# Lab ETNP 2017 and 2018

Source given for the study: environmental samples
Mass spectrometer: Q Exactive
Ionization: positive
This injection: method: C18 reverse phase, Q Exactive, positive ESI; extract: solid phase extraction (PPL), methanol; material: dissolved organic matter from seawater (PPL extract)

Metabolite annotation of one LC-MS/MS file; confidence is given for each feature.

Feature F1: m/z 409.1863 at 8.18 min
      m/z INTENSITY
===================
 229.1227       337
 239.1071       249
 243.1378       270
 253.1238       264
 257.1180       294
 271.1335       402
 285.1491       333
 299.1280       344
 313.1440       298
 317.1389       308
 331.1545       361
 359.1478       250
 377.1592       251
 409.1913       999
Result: Unassigned.

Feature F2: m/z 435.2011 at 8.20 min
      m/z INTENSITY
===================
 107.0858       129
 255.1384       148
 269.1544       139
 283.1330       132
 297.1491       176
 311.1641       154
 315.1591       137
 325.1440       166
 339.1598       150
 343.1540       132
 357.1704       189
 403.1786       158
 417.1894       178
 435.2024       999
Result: Likely formula C23H30O8 ([M+H]+, ion C23H31O8+).
Peak assignments: 435.2024 precursor | 357.1704 C21H25O5+ loss of C2H6O3 | 343.1540 C20H23O5+ loss of C3H8O3 | 339.1598 C21H23O4+ loss of C2H8O4 | 325.1440 C20H21O4+ loss of C3H10O4 | 315.1591 C19H23O4+ loss of C4H8O4 | 311.1641 C20H23O3+ loss of C3H8O5 | 297.1491 C19H21O3+ loss of C4H10O5 | 283.1330 C18H19O3+ loss of C5H12O5 | 269.1544 C18H21O2+ loss of C5H10O6 | 255.1384 C17H19O2+ loss of C6H12O6 | 107.0858 C8H11+

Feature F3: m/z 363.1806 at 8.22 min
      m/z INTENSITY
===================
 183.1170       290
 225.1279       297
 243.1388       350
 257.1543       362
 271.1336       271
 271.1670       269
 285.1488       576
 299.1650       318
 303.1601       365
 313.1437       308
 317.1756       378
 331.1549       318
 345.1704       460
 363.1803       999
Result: Ion formula C20H27O6+; adduct and structure open.
Peak assignments: 363.1803 precursor | 345.1704 C20H25O5+ loss of H2O | 331.1549 C19H23O5+ loss of CH4O | 317.1756 C19H25O4+ loss of CH2O2 | 313.1437 C19H21O4+ loss of CH6O2 | 303.1601 C18H23O4+ loss of C2H4O2 | 299.1650 C19H23O3+ loss of CH2O2 + H2O | 285.1488 C18H21O3+ loss of C2H6O3 | 271.1336 C17H19O3+ loss of C3H8O3 | 257.1543 C17H21O2+ loss of C3H6O4 | 243.1388 C16H19O2+ loss of C4H8O4 | 225.1279 C16H17O+ loss of C4H10O5 | 183.1170 C14H15+ loss of C6H12O6

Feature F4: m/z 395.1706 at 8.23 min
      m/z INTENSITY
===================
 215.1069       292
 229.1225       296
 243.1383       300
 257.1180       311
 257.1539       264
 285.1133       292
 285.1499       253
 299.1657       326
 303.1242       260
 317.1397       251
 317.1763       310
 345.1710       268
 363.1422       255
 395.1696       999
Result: Likely formula C20H26O8 ([M+H]+, ion C20H27O8+).
Peak assignments: 395.1696 precursor | 317.1397 C18H21O5+ loss of C2H6O3 | 303.1242 C17H19O5+ loss of C3H8O3 | 299.1657 C19H23O3+ loss of CH4O5 | 285.1499 C18H21O3+ loss of C2H6O5 | 285.1133 C17H17O4+ loss of C3H10O4 | 257.1539 C17H21O2+ loss of C3H6O6 | 257.1180 C16H17O3+ loss of C4H10O5 | 243.1383 C16H19O2+ loss of C4H8O6 | 229.1225 C15H17O2+ loss of C5H10O6 | 215.1069 C14H15O2+ loss of C6H12O6

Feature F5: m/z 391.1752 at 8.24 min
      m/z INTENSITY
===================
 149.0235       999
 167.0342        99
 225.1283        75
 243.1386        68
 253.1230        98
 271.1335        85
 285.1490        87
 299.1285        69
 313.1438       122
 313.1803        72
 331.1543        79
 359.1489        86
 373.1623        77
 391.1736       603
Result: Ion formula C21H27O7+; adduct and structure open.
Peak assignments: 391.1736 precursor | 359.1489 C20H23O6+ loss of CH4O | 331.1543 C19H23O5+ loss of C2H4O2 | 313.1803 C20H25O3+ loss of CH2O4 | 313.1438 C19H21O4+ loss of C2H6O3 | 299.1285 C18H19O4+ loss of C3H8O3 | 285.1490 C18H21O3+ loss of C3H6O4 | 271.1335 C17H19O3+ loss of C4H8O4 | 253.1230 C17H17O2+ loss of C4H10O5 | 243.1386 C16H19O2+ loss of C5H8O5 | 225.1283 C16H17O+ loss of C5H10O6 | 167.0342 C8H7O4+ | 149.0235 C8H5O3+
